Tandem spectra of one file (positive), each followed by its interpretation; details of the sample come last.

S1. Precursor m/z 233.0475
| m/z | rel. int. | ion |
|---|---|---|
| 179.0609 | 205 | C12H7N2+ loss of H3ClO |
| 180.0684 | 286 | C12H8N2+• |
| 181.0717 | 37 |  |
| 188.0268 | 53 | C11H7ClN+ loss of CH3NO |
| 190.0233 | 18 |  |
| 215.0376 | 999 | C12H8ClN2+ loss of H2O |
| 216.0409 | 146 |  |
| 217.0345 | 314 |  |
| 218.0378 | 33 |  |
| 233.0480 | 261 | precursor |
Assignment: Likely formula C12H9ClN2O ([M+H]+, ion C12H10ClN2O+). Confidence 0.99. It comes off at 9.4 min.
Possible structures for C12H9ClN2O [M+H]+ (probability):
  OCc1nccc2c1[nH]c1ccc(Cl)cc12 (in silico), p=6%
  OCc1nccc2c1[nH]c1c(Cl)cccc12 (in silico), p=5%
  other, p=89%

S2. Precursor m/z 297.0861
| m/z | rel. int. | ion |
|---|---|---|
| 120.0446 | 73 | C7H6NO+ |
| 132.0448 | 14 |  |
| 160.0374 | 13 |  |
| 221.0708 | 26 |  |
| 233.0715 | 19 |  |
| 235.0870 | 107 | C15H11N2O+ loss of CH2O3 |
| 236.0901 | 20 |  |
| 249.0663 | 999 | C15H9N2O2+ loss of CH4O2 |
| 250.0697 | 165 |  |
| 251.0744 | 21 |  |
| 261.0663 | 75 | C16H9N2O2+ loss of 2 H2O |
| 262.0694 | 10 |  |
| 265.0973 | 41 |  |
| 279.0772 | 117 | C16H11N2O3+ loss of H2O |
| 280.0809 | 22 |  |
| 297.0876 | 112 | precursor |
Assignment: Likely formula C16H12N2O4 ([M+H]+, ion C16H13N2O4+). Confidence 0.93. It comes off at 9.8 min.

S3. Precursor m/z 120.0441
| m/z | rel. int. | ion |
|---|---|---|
| 65.0385 | 798 | C5H5+ loss of C2HNO |
| 66.0337 | 17 |  |
| 66.0419 | 52 |  |
| 92.0495 | 999 | C6H6N+ loss of CO |
| 93.0530 | 79 |  |
| 110.0602 | 17 |  |
| 120.0446 | 165 | precursor |
Assignment: Composition C7H6NO+; not identified further. Confidence 1.00. It comes off at 9.5 min.

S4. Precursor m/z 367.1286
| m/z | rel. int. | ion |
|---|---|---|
| 144.0445 | 95 | C9H6NO+ |
| 148.0399 | 22 |  |
| 160.0760 | 20 |  |
| 162.0553 | 51 | C9H8NO2+ |
| 184.0755 | 18 |  |
| 188.0710 | 35 |  |
| 192.0135 | 34 |  |
| 194.0604 | 24 |  |
| 201.0662 | 50 | C11H9N2O2+ |
| 210.0234 | 21 |  |
| 212.0709 | 166 | C13H10NO2+ |
| 213.0759 | 32 |  |
| 230.0813 | 88 | C13H12NO3+ |
| 231.0877 | 20 |  |
| 247.0879 | 19 |  |
| 271.0872 | 35 |  |
| 289.0976 | 191 | C18H13N2O2+ loss of C2H6O3 |
| 290.1013 | 39 |  |
| 303.1133 | 57 | C19H15N2O2+ loss of CH2O2 + H2O |
| 306.1030 | 27 |  |
| 313.0978 | 187 | C20H13N2O2+ loss of 3 H2O |
| 314.1011 | 44 |  |
| 331.1085 | 999 | C20H15N2O3+ loss of 2 H2O |
| 332.1115 | 224 |  |
| 333.1153 | 30 |  |
| 349.1192 | 255 | C20H17N2O4+ loss of H2O |
| 350.1216 | 54 |  |
| 367.1299 | 28 | precursor |
Assignment: Likely formula C20H18N2O5 ([M+H]+, ion C20H19N2O5+). Confidence 0.91. It comes off at 9.5 min.

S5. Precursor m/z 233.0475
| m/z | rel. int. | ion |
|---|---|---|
| 179.0608 | 186 | C12H7N2+ loss of H3ClO |
| 180.0683 | 274 | C12H8N2+• |
| 181.0717 | 35 |  |
| 188.0266 | 51 | C11H7ClN+ loss of CH3NO |
| 190.0235 | 16 |  |
| 215.0374 | 999 | C12H8ClN2+ loss of H2O |
| 216.0407 | 146 |  |
| 217.0347 | 322 |  |
| 218.0380 | 31 |  |
| 233.0481 | 261 | precursor |
Assignment: Likely formula C12H9ClN2O ([M+H]+, ion C12H10ClN2O+). Confidence 0.99. It comes off at 9.3 min.
Possible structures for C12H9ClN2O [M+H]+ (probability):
  OCc1nccc2c1[nH]c1ccc(Cl)cc12 (in silico), p=6%
  OCc1nccc2c1[nH]c1c(Cl)cccc12 (in silico), p=5%
  other, p=89%

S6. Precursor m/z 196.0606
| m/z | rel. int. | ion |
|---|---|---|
| 65.0386 | 12 |  |
| 66.0191 | 10 |  |
| 91.0545 | 280 | C7H7+ |
| 92.0496 | 95 | C6H6N+ |
| 104.0497 | 11 |  |
| 105.0340 | 19 |  |
| 105.0453 | 19 |  |
| 120.0447 | 999 | C7H6NO+ loss of C2H4O3 |
| 121.0478 | 84 |  |
| 128.0191 | 17 |  |
| 130.0297 | 27 |  |
| 132.0446 | 682 | C8H6NO+ loss of CH2O2 + H2O |
| 133.0481 | 71 |  |
| 141.0701 | 18 |  |
| 148.0397 | 486 | C8H6NO2+ loss of CH4O2 |
| 149.0430 | 39 |  |
| 150.0550 | 26 |  |
| 178.0504 | 125 | C9H8NO3+ loss of H2O |
| 179.0531 | 20 |  |
Assignment: Likely formula C9H9NO4 ([M+H]+, ion C9H10NO4+). Confidence 1.00. It comes off at 9.3 min.
Possible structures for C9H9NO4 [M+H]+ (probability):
  2-[(2-hydroxyacetyl)amino]benzoic acid, O=C(CO)Nc1ccccc1C(=O)O (in silico), p=18%
  other, p=82%

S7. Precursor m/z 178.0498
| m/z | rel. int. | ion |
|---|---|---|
| 56.9647 | 177 |  |
| 77.0389 | 44 | C6H5+ |
| 84.9602 | 77 |  |
| 86.9761 | 27 |  |
| 91.0545 | 26 |  |
| 92.0492 | 159 | C6H6N+ loss of C3H2O3 |
| 97.9911 | 72 |  |
| 98.9756 | 40 |  |
| 104.0493 | 33 |  |
| 105.0336 | 53 | C7H5O+ loss of C2H3NO2 |
| 105.0443 | 106 |  |
| 116.0500 | 39 |  |
| 117.0579 | 47 |  |
| 118.0651 | 27 |  |
| 119.0499 | 30 |  |
| 120.0447 | 487 | C7H6NO+ loss of C2H2O2 |
| 121.0488 | 33 |  |
| 121.0656 | 48 |  |
| 130.0289 | 92 |  |
| 131.0016 | 27 |  |
| 132.0447 | 999 | C8H6NO+ loss of CH2O2 |
| 133.0481 | 103 |  |
| 144.0444 | 156 |  |
| 148.0392 | 564 | C8H6NO2+ loss of CH2O |
| 149.0419 | 60 |  |
| 150.0549 | 33 |  |
| 164.0160 | 40 |  |
| 178.0510 | 168 | precursor |
Assignment: Likely formula C9H7NO3 ([M+H]+, ion C9H8NO3+). Confidence 0.87. It comes off at 9.3 min.

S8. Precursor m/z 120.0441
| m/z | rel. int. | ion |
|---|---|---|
| 65.0385 | 816 | C5H5+ loss of C2HNO |
| 66.0339 | 17 |  |
| 66.0419 | 62 |  |
| 78.9846 | 20 |  |
| 92.0496 | 999 | C6H6N+ loss of CO |
| 93.0529 | 68 |  |
| 96.9957 | 11 |  |
| 110.0601 | 17 |  |
| 120.0446 | 155 | precursor |
Assignment: Composition C7H6NO+; not identified further. Confidence 1.00. It comes off at 9.5 min.

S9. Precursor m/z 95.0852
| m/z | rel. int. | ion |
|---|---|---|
| 55.0538 | 48 | C4H7+ loss of C3H4 |
| 60.9859 | 68 |  |
| 62.0239 | 50 |  |
| 65.0384 | 174 | C5H5+ loss of C2H6 |
| 66.0412 | 39 |  |
| 67.0542 | 999 | C5H7+ loss of C2H4 |
| 68.0594 | 33 |  |
| 71.0288 | 112 |  |
| 71.9292 | 63 |  |
| 72.0278 | 32 |  |
| 72.9381 | 26 |  |
| 77.0384 | 81 |  |
| 78.0448 | 34 |  |
| 79.0543 | 94 | C6H7+ loss of CH4 |
| 80.0339 | 45 |  |
| 80.0611 | 66 |  |
| 81.0651 | 23 |  |
| 82.0141 | 255 |  |
| 83.0147 | 48 |  |
| 84.0116 | 37 |  |
| 91.0142 | 101 |  |
| 91.0539 | 157 |  |
| 92.0253 | 28 |  |
| 92.0577 | 23 |  |
| 93.0132 | 32 |  |
| 93.0573 | 32 |  |
| 93.0705 | 127 |  |
| 95.0859 | 690 | precursor |
Assignment: Composition C7H11+; not identified further. Confidence 1.00. It comes off at 9.1 min.

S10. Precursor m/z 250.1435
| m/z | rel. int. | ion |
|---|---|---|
| 67.0542 | 32 |  |
| 92.0496 | 16 |  |
| 93.0701 | 12 |  |
| 94.0653 | 16 |  |
| 95.0856 | 484 | C7H11+ |
| 96.0890 | 39 |  |
| 113.0963 | 127 | C7H13O+ |
| 120.0445 | 999 | C7H6NO+ |
| 121.0480 | 82 |  |
| 138.0552 | 97 | C7H8NO2+ |
Assignment: Composition C14H20NO3+; not identified further. Likely class: Benzene and substituted derivatives. Confidence 1.00. It comes off at 9.0 min.

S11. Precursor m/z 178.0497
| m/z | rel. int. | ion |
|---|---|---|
| 56.9646 | 204 |  |
| 77.0382 | 21 |  |
| 80.9926 | 24 |  |
| 84.9601 | 67 |  |
| 86.9752 | 62 |  |
| 91.0544 | 37 |  |
| 92.0499 | 170 | C6H6N+ loss of C3H2O3 |
| 93.0693 | 18 |  |
| 95.9741 | 26 |  |
| 98.9757 | 34 |  |
| 104.0100 | 26 |  |
| 104.0499 | 55 | C7H6N+ loss of C2H2O3 |
| 105.0337 | 57 | C7H5O+ loss of C2H3NO2 |
| 105.0439 | 116 |  |
| 118.0651 | 44 |  |
| 120.0448 | 409 | C7H6NO+ loss of C2H2O2 |
| 121.0476 | 37 |  |
| 121.0650 | 27 |  |
| 130.0289 | 62 |  |
| 132.0037 | 23 |  |
| 132.0446 | 999 | C8H6NO+ loss of CH2O2 |
| 133.0477 | 90 |  |
| 144.0443 | 122 |  |
| 148.0399 | 589 | C8H6NO2+ loss of CH2O |
| 149.0433 | 54 |  |
| 150.0544 | 23 |  |
| 164.0155 | 29 |  |
| 178.0502 | 136 | precursor |
Assignment: Likely formula C9H7NO3 ([M+H]+, ion C9H8NO3+). Confidence 0.87. It comes off at 9.4 min.

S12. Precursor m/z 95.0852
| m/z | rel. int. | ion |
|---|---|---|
| 53.0190 | 23 |  |
| 53.0393 | 19 |  |
| 55.0548 | 49 | C4H7+ loss of C3H4 |
| 56.9657 | 22 |  |
| 62.0239 | 23 |  |
| 65.0383 | 135 | C5H5+ loss of C2H6 |
| 66.0428 | 22 |  |
| 67.0542 | 999 | C5H7+ loss of C2H4 |
| 68.0572 | 32 |  |
| 71.0289 | 58 |  |
| 71.9304 | 16 |  |
| 72.0272 | 11 |  |
| 72.9399 | 11 |  |
| 77.0383 | 85 |  |
| 79.0541 | 120 | C6H7+ loss of CH4 |
| 80.0616 | 113 |  |
| 81.0649 | 18 |  |
| 82.0138 | 269 |  |
| 83.0152 | 60 |  |
| 84.0038 | 10 |  |
| 90.9738 | 10 |  |
| 91.0141 | 47 |  |
| 91.0552 | 110 |  |
| 92.0153 | 25 |  |
| 92.0570 | 19 |  |
| 93.0115 | 43 |  |
| 93.0704 | 166 |  |
| 95.0857 | 538 | precursor |
Assignment: Composition C7H11+; not identified further. Confidence 1.00. It comes off at 9.0 min.

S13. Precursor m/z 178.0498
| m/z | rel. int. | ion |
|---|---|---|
| 56.9651 | 101 |  |
| 60.9867 | 41 |  |
| 77.0380 | 104 | C6H5+ |
| 80.9929 | 42 |  |
| 82.9804 | 52 |  |
| 84.9602 | 59 |  |
| 92.0495 | 178 | C6H6N+ loss of C3H2O3 |
| 97.9927 | 60 |  |
| 98.9761 | 89 |  |
| 104.0082 | 44 |  |
| 104.0488 | 66 | C7H6N+ loss of C2H2O3 |
| 105.0336 | 69 | C7H5O+ loss of C2H3NO2 |
| 105.0453 | 74 |  |
| 116.0503 | 56 | C8H6N+ loss of CH2O3 |
| 117.0581 | 100 |  |
| 120.0445 | 521 | C7H6NO+ loss of C2H2O2 |
| 131.0018 | 52 |  |
| 132.0446 | 999 | C8H6NO+ loss of CH2O2 |
| 133.0476 | 82 |  |
| 134.0605 | 64 | C8H8NO+ loss of CO2 |
| 144.0449 | 262 |  |
| 145.0467 | 46 |  |
| 148.0395 | 748 | C8H6NO2+ loss of CH2O |
| 149.0429 | 75 |  |
| 150.0560 | 44 | C8H8NO2+ loss of CO |
| 158.9705 | 58 |  |
| 164.0414 | 47 |  |
| 178.0496 | 152 | precursor |
Assignment: Likely formula C9H7NO3 ([M+H]+, ion C9H8NO3+). Confidence 0.86. It comes off at 9.3 min.

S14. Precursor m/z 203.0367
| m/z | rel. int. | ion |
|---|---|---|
| 140.0500 | 13 | C10H6N+ loss of CH2ClN |
| 167.0607 | 10 | C11H7N2+ loss of HCl |
| 168.0685 | 93 | C11H8N2+• |
| 169.0717 | 11 |  |
| 176.0265 | 5 | C10H7ClN+ loss of HCN |
| 203.0375 | 999 | precursor |
Assignment: Likely formula C11H7ClN2 ([M+H]+, ion C11H8ClN2+). Confidence 0.94. It comes off at 9.5 min.

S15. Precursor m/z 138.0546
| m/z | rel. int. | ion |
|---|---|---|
| 65.0385 | 178 | C5H5+ loss of C2H3NO2 |
| 66.0420 | 11 |  |
| 92.0495 | 857 | C6H6N+ loss of CH2O2 |
| 93.0529 | 68 |  |
| 120.0445 | 999 | C7H6NO+ loss of H2O |
| 121.0479 | 106 |  |
Assignment: Composition C7H8NO2+; not identified further. Confidence 1.00. It comes off at 9.5 min.

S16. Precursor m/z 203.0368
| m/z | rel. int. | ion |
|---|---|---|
| 140.0498 | 11 | C10H6N+ loss of CH2ClN |
| 167.0601 | 8 | C11H7N2+ loss of HCl |
| 168.0686 | 83 | C11H8N2+• |
| 169.0718 | 10 |  |
| 176.0265 | 6 | C10H7ClN+ loss of HCN |
| 203.0374 | 999 | precursor |
Assignment: Likely formula C11H7ClN2 ([M+H]+, ion C11H8ClN2+). Confidence 0.94. It comes off at 9.5 min.

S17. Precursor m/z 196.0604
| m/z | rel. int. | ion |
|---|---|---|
| 65.0382 | 10 |  |
| 77.0381 | 16 |  |
| 91.0542 | 133 | C7H7+ |
| 92.0495 | 131 | C6H6N+ |
| 93.0530 | 11 |  |
| 104.0498 | 24 |  |
| 105.0338 | 11 |  |
| 105.0448 | 24 |  |
| 106.0657 | 11 |  |
| 106.9919 | 12 |  |
| 110.0082 | 12 |  |
| 120.0447 | 999 | C7H6NO+ loss of C2H4O3 |
| 121.0483 | 74 |  |
| 130.0289 | 31 |  |
| 132.0445 | 686 | C8H6NO+ loss of CH2O2 + H2O |
| 133.0477 | 36 |  |
| 141.0705 | 17 |  |
| 148.0396 | 495 | C8H6NO2+ loss of CH4O2 |
| 149.0435 | 43 |  |
| 150.0546 | 25 |  |
| 174.9729 | 10 |  |
| 178.0502 | 113 | C9H8NO3+ loss of H2O |
| 179.0537 | 12 |  |
Assignment: Likely formula C9H9NO4 ([M+H]+, ion C9H10NO4+). Confidence 1.00. It comes off at 9.4 min.
Possible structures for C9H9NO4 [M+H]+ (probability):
  2-[(2-hydroxyacetyl)amino]benzoic acid, O=C(CO)Nc1ccccc1C(=O)O (in silico), p=18%
  other, p=82%

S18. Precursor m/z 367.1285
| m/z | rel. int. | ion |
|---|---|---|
| 144.0446 | 112 | C9H6NO+ |
| 148.0400 | 17 |  |
| 162.0549 | 70 | C9H8NO2+ |
| 188.0711 | 40 |  |
| 190.0504 | 21 |  |
| 194.0603 | 31 |  |
| 201.0665 | 20 |  |
| 212.0712 | 183 | C13H10NO2+ |
| 213.0744 | 31 |  |
| 230.0816 | 70 | C13H12NO3+ |
| 247.0869 | 18 |  |
| 271.0871 | 36 |  |
| 285.1026 | 21 |  |
| 289.0978 | 203 | C18H13N2O2+ loss of C2H6O3 |
| 290.1010 | 38 |  |
| 301.0969 | 24 |  |
| 303.1133 | 59 | C19H15N2O2+ loss of CH2O2 + H2O |
| 304.1168 | 18 |  |
| 306.1031 | 15 |  |
| 313.0977 | 190 | C20H13N2O2+ loss of 3 H2O |
| 314.1014 | 44 |  |
| 323.1398 | 16 |  |
| 331.1083 | 999 | C20H15N2O3+ loss of 2 H2O |
| 332.1117 | 235 |  |
| 333.1152 | 27 |  |
| 349.1189 | 267 | C20H17N2O4+ loss of H2O |
| 350.1222 | 69 |  |
| 367.1290 | 38 | precursor |
Assignment: Likely formula C20H18N2O5 ([M+H]+, ion C20H19N2O5+). Confidence 0.91. It comes off at 9.5 min.

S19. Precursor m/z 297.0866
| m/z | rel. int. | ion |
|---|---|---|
| 120.0443 | 48 | C7H6NO+ |
| 132.0448 | 19 |  |
| 221.0710 | 25 |  |
| 223.0868 | 16 |  |
| 233.0714 | 20 |  |
| 235.0872 | 114 | C15H11N2O+ loss of CH2O3 |
| 236.0908 | 22 |  |
| 249.0662 | 999 | C15H9N2O2+ loss of CH4O2 |
| 250.0697 | 176 |  |
| 251.0751 | 17 |  |
| 261.0666 | 63 | C16H9N2O2+ loss of 2 H2O |
| 265.0972 | 22 |  |
| 279.0767 | 106 | C16H11N2O3+ loss of H2O |
| 280.0802 | 22 |  |
| 297.0874 | 105 | precursor |
Assignment: Likely formula C16H12N2O4 ([M+H]+, ion C16H13N2O4+). Confidence 0.93. It comes off at 9.9 min.

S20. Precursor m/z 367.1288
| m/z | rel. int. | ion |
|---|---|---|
| 144.0445 | 92 | C9H6NO+ |
| 148.0394 | 19 |  |
| 162.0551 | 64 | C9H8NO2+ |
| 184.0759 | 18 |  |
| 188.0714 | 40 | C11H10NO2+ |
| 192.0157 | 29 |  |
| 194.0611 | 28 |  |
| 201.0659 | 64 | C11H9N2O2+ |
| 212.0711 | 182 | C13H10NO2+ |
| 213.0764 | 30 |  |
| 220.0610 | 20 |  |
| 228.0353 | 23 |  |
| 230.0819 | 89 | C13H12NO3+ |
| 251.0832 | 17 |  |
| 252.0168 | 22 |  |
| 271.0875 | 46 | C18H11N2O+ loss of C2H8O4 |
| 289.0984 | 185 | C18H13N2O2+ loss of C2H6O3 |
| 290.1010 | 44 |  |
| 303.1132 | 72 | C19H15N2O2+ loss of CH2O2 + H2O |
| 313.0978 | 180 | C20H13N2O2+ loss of 3 H2O |
| 314.1012 | 27 |  |
| 331.1085 | 999 | C20H15N2O3+ loss of 2 H2O |
| 332.1112 | 188 |  |
| 333.1145 | 29 |  |
| 349.1192 | 276 | C20H17N2O4+ loss of H2O |
| 350.1224 | 72 |  |
| 365.1022 | 17 |  |
| 367.1286 | 22 | precursor |
Assignment: Likely formula C20H18N2O5 ([M+H]+, ion C20H19N2O5+). Confidence 0.91. It comes off at 9.4 min.

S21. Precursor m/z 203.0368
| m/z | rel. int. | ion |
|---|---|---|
| 140.0498 | 13 | C10H6N+ loss of CH2ClN |
| 167.0604 | 8 | C11H7N2+ loss of HCl |
| 168.0685 | 72 | C11H8N2+• |
| 169.0712 | 10 |  |
| 171.0562 | 5 |  |
| 176.0261 | 7 | C10H7ClN+ loss of HCN |
| 185.0706 | 6 |  |
| 203.0373 | 999 | precursor |
Assignment: Likely formula C11H7ClN2 ([M+H]+, ion C11H8ClN2+). Confidence 0.94. It comes off at 9.5 min.

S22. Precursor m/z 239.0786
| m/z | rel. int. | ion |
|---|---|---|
| 95.0839 | 12 |  |
| 116.0346 | 19 |  |
| 120.0455 | 54 | C7H6NO+ |
| 132.0118 | 11 |  |
| 134.0460 | 25 |  |
| 152.0563 | 31 |  |
| 155.0590 | 22 |  |
| 157.0612 | 20 |  |
| 170.0667 | 27 |  |
| 175.0739 | 20 |  |
| 186.0859 | 12 |  |
| 193.0834 | 20 |  |
| 197.0717 | 207 | C12H9N2O+ loss of H3NaO |
| 198.0553 | 999 | C12H8NO2+ loss of H4NNa |
| 209.1070 | 13 |  |
| 211.0494 | 41 | C10H8N2NaO2+ loss of C2H4 |
| 214.0503 | 12 |  |
| 216.9782 | 15 |  |
| 225.0662 | 204 |  |
| 229.0611 | 75 |  |
| 239.0796 | 114 | precursor |
Assignment: Likely formula C12H12N2O2 ([M+Na]+, ion C12H12N2NaO2+). Another ion of the same compound would help confirm this. Confidence 0.91. It comes off at 9.7 min.

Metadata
Species: Pseudomonas aurantiaca
Instrument: maXis
Preparation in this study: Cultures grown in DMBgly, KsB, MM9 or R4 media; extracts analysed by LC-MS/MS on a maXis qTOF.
Sample: strain: PB-St2
Project: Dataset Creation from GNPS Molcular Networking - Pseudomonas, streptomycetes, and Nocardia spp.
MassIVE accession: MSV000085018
